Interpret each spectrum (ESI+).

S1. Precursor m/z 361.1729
(70.0656, 114) <C4H8N+>
(72.0812, 416) <C4H10N+>
(74.0604, 78) <C3H8NO+>
(84.0447, 134) <C4H6NO+>
(84.0810, 181) <C5H10N+>
(86.0967, 804) <C5H12N+>
(87.0555, 83) <C3H7N2O+>
(88.0395, 107) <C3H6NO2+>
(102.0553, 113) <C4H8NO2+>
(116.0710, 94) <C5H10NO2+>
(118.0867, 147) <C5H12NO2+>
(120.0660, 91) <C4H10NO3+>
(129.1027, 158) <C6H13N2O+>
(130.0505, 89) <C5H8NO3+>
(130.0868, 77) <C6H12NO2+>
(134.0452, 96) <C4H8NO4+>
(141.1028, 157) <C7H13N2O+>
(147.0769, 101) <C5H11N2O3+>
(155.1183, 221) <C8H15N2O+>
(173.1290, 85) <C8H17N2O2+>
(183.1134, 238) <C9H15N2O2+>
(196.1452, 76) <C10H18N3O+>
(199.0720, 72) <C8H11N2O4+>
(200.1402, 999) <C9H18N3O2+>
(201.1243, 134) <C9H17N2O3+>
(201.1438, 129)
(228.1346, 143) <C10H18N3O3+>
(229.1190, 86) <C10H17N2O4+>
Likely formula C14H24N4O7 ([M+H]+, ion C14H25N4O7+). Estimated probability 0.97. Elutes at 28 s.

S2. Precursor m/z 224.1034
(55.0548, 42) <C4H7+>
(88.0759, 43) <C4H10NO+>
(101.0599, 84) <C5H9O2+>
(108.0446, 46) <C6H6NO+>
(112.0508, 542) <C4H6N3O+>
(114.0666, 48) <C4H8N3O+>
(122.0604, 83) <C7H8NO+>
(123.0920, 51) <C7H11N2+>
(164.0822, 213) <C8H10N3O+ (C2H4O2 lost)>
(178.0867, 54)
(180.0660, 84) <C9H10NO3+ (CH4N2 lost)>
(205.0979, 48)
(206.0929, 999) <C10H12N3O2+ (H2O lost)>
(207.0966, 132)
(208.0978, 44)
Likely formula C10H13N3O3 ([M+H]+, ion C10H14N3O3+). Estimated probability 0.80. Elutes at 28 s.

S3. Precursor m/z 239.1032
(55.0548, 102) <C4H7+>
(58.0657, 98) <C3H8N+>
(70.0655, 100) <C4H8N+>
(84.0810, 179) <C5H10N+>
(85.0650, 98) <C5H9O+>
(101.0600, 248) <C5H9O2+>
(102.0916, 140) <C5H12NO+>
(108.0446, 147) <C6H6NO+>
(110.0603, 186) <C6H8NO+>
(120.0812, 105) <C8H10N+>
(122.0604, 268) <C7H8NO+>
(123.0444, 107) <C7H7O2+>
(129.1027, 136)
(136.0762, 999) <C8H10NO+>
(137.0796, 113)
(140.0347, 219) <C6H6NO3+ (C5H9NO lost)>
(140.0689, 222)
(152.0710, 110) <C8H10NO2+ (C3H5NO2 lost)>
(165.0550, 492) <C9H9O3+ (C2H6N2O lost)>
(182.0818, 629) <C9H12NO3+ (C2H3NO lost)>
(193.0696, 99)
(193.0979, 433) <C10H13N2O2+ (CH2O2 lost)>
(194.0820, 120) <C10H12NO3+ (CH3NO lost)>
(194.1183, 118)
(222.0763, 96) <C11H12NO4+ (NH3 lost)>
(222.1130, 219)
(223.1442, 112)
(239.1026, 292) <C11H15N2O4+ (precursor)>
Ion formula C11H15N2O4+; adduct and structure open. Likely class: Carboxylic acids and derivatives. Estimated probability 1.00. Elutes at 29 s.

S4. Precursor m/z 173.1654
(71.0496, 87) <C4H7O+>
(72.0811, 134) <C4H10N+>
(79.0545, 84) <C6H7+ (C3H14N2O lost)>
(82.0654, 68) <C5H8N+ (C4H13NO lost)>
(86.0966, 999) <C5H12N+ (C4H9NO lost)>
(87.1000, 65)
(93.0701, 91) <C7H9+ (C2H12N2O lost)>
(96.0558, 95)
(97.0650, 71)
(99.0443, 70)
(100.0759, 116) <C5H10NO+ (C4H11N lost)>
(103.1233, 67) <C5H15N2+ (C4H6O lost)>
(111.0443, 76)
(114.0190, 149)
(114.0917, 271) <C6H12NO+ (C3H9N lost)>
(116.0709, 78)
(118.0866, 67)
(126.0377, 159)
(128.0710, 489)
(128.1073, 135) <C7H14NO+ (C2H7N lost)>
(128.1438, 70) <C8H18N+ (CH3NO lost)>
(128.9512, 101)
(131.1184, 149) <C6H15N2O+ (C3H6 lost)>
(139.0759, 224)
(156.0481, 240)
(156.1023, 68)
(156.1386, 422) <C9H18NO+ (NH3 lost)>
(173.1653, 506) <C9H21N2O+ (precursor)>
Likely formula C9H20N2O ([M+H]+, ion C9H21N2O+). Likely class: Carboximidic acids and derivatives. Estimated probability 0.98. Elutes at 30 s.

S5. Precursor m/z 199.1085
(58.0657, 45) <C3H8N+>
(69.0704, 49) <C5H9+>
(70.0656, 220) <C4H8N+>
(72.0812, 281) <C4H10N+>
(84.0810, 65) <C5H10N+>
(86.0967, 237) <C5H12N+>
(125.0714, 117) <C6H9N2O+ (C3H6O2 lost)>
(128.0711, 84) <C6H10NO2+ (C3H5NO lost)>
(128.9512, 130)
(130.0869, 97) <C6H12NO2+ (C3H3NO lost)>
(131.9749, 75)
(133.0764, 79) <C8H9N2+ (CH6O3 lost)>
(135.0921, 70) <C8H11N2+ (CH2O2 + H2O lost)>
(137.0717, 61) <C7H9N2O+ (C2H6O2 lost)>
(145.0976, 66) <C6H13N2O2+ (C3H2O lost)>
(151.0870, 99) <C8H11N2O+ (CH4O2 lost)>
(153.1026, 302) <C8H13N2O+ (CH2O2 lost)>
(154.0867, 106) <C8H12NO2+ (CH3NO lost)>
(154.1231, 49)
(163.0869, 628) <C9H11N2O+ (2 H2O lost)>
(164.0904, 67)
(171.0881, 157)
(175.1192, 49)
(180.0662, 51)
(181.0977, 787) <C9H13N2O2+ (H2O lost)>
(182.0819, 146) <C9H12NO3+ (NH3 lost)>
(182.1010, 112)
(199.1085, 999) <C9H15N2O3+ (precursor)>
Likely formula C9H14N2O3 ([M+H]+, ion C9H15N2O3+). Estimated probability 0.90. Elutes at 27 s.
Possible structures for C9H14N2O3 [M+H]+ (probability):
2-Methyl-3-(2',3',4'-trihydroxybutyl)pyrazine, Cc1nccnc1CC(O)C(O)CO: 0.08
4-(6-methylpyrazin-2-yl)butane-1,2,3-triol, Cc1cncc(CC(O)C(O)CO)n1: 0.04
something else: 0.88

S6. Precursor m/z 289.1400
(70.0655, 158) <C4H8N+>
(72.0812, 312) <C4H10N+>
(74.0604, 105) <C3H8NO+>
(75.0557, 132) <C2H7N2O+>
(84.0446, 55) <C4H6NO+>
(84.0810, 221) <C5H10N+>
(86.0967, 567) <C5H12N+>
(87.1000, 42)
(100.0759, 53) <C5H10NO+>
(101.0712, 50) <C4H9N2O+>
(102.0552, 48) <C4H8NO2+>
(111.0920, 63) <C6H11N2+>
(116.0710, 61) <C5H10NO2+>
(120.0659, 156) <C4H10NO3+>
(129.1026, 96) <C6H13N2O+>
(130.0867, 84) <C6H12NO2+>
(142.0867, 60) <C7H12NO2+>
(143.1184, 999) <C7H15N2O+>
(171.1132, 126) <C8H15N2O2+>
(171.1496, 126) <C9H19N2O+>
(173.1291, 95) <C8H17N2O2+>
(185.1656, 68)
(187.1448, 347) <C9H19N2O2+>
(199.1450, 42) <C10H19N2O2+ (C2H2O4 lost)>
(215.1397, 62) <C10H19N2O3+ (C2H2O3 lost)>
(272.1613, 51)
(289.1400, 802) <C12H21N2O6+ (precursor)>
Likely formula C12H20N2O6 ([M+H]+, ion C12H21N2O6+). Estimated probability 0.83. Elutes at 30 s.

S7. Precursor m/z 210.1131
(55.0548, 118) <C4H7+>
(70.0656, 54) <C4H8N+>
(83.0494, 40) <C5H7O+>
(101.0600, 234) <C5H9O2+>
(109.0764, 73)
(110.0603, 45) <C6H8NO+>
(111.0556, 174)
(119.0495, 223) <C8H7O+ (C3H9NO2 lost)>
(123.0444, 566) <C7H7O2+ (C4H9NO lost)>
(124.0478, 50)
(138.0555, 39) <C7H8NO2+ (C4H8O lost)>
(147.0445, 311) <C9H7O2+ (C2H9NO lost)>
(150.0553, 45) <C8H8NO2+ (C3H8O lost)>
(164.0823, 78)
(164.1074, 595) <C10H14NO+ (CH2O2 lost)>
(165.0550, 830) <C9H9O3+ (C2H7N lost)>
(165.1108, 67)
(166.0583, 96)
(166.0869, 41) <C9H12NO2+ (C2H4O lost)>
(166.0979, 85)
(167.0819, 93)
(192.0662, 40)
(192.1024, 38) <C11H14NO2+ (H2O lost)>
(193.0980, 114)
(193.9309, 46)
(194.0819, 88) <C10H12NO3+ (CH4 lost)>
(194.0930, 58)
(210.1131, 999) <C11H16NO3+ (precursor)>
Likely formula C11H15NO3 ([M+H]+, ion C11H16NO3+). Likely class: Carboxylic acids and derivatives. Estimated probability 0.96. Elutes at 24 s.

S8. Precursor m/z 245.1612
(60.0562, 42)
(70.0656, 300) <C4H8N+>
(72.0812, 189) <C4H10N+>
(84.0446, 81)
(84.0811, 88)
(86.0967, 166)
(100.0759, 45)
(102.0552, 41)
(112.0872, 65) <C5H10N3+>
(113.0712, 57) <C5H9N2O+>
(115.0870, 128) <C5H11N2O+>
(116.0709, 161) <C5H10NO2+>
(118.0866, 86)
(130.0868, 50)
(132.0661, 50)
(154.0867, 76)
(158.0819, 107)
(158.0927, 247) <C6H12N3O2+ (C4H9NO lost)>
(168.0659, 49)
(175.1195, 205) <C6H15N4O2+ (C4H6O lost)>
(183.1135, 136)
(185.1291, 105) <C9H17N2O2+ (CH4N2O lost)>
(186.1131, 215) <C9H16NO3+ (CH5N3 lost)>
(194.0454, 41)
(200.1287, 40)
(228.1346, 202) <C10H18N3O3+ (NH3 lost)>
(229.1185, 87)
(245.1613, 999) <C10H21N4O3+ (precursor)>
C10H20N4O3, [M+H]+: C4:0 N-Acyl Arginine or an isomer (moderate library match). C(N)(N)=NCCCC(NC(=O)CCC)C(=O)O. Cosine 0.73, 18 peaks. Elutes at 27 s.

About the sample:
Mass spectrometer: maXis II
Run type: standard
Title: Foodomics - Workshop Dataset
MassIVE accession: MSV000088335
